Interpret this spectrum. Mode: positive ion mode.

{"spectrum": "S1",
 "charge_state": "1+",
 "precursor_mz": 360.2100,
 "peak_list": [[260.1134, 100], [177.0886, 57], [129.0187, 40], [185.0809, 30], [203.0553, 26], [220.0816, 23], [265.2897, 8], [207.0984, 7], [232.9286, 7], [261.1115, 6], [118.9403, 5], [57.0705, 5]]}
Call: Unknown. Retention 0.7 min.

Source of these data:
Mass spectrometer: Q Exactive
Run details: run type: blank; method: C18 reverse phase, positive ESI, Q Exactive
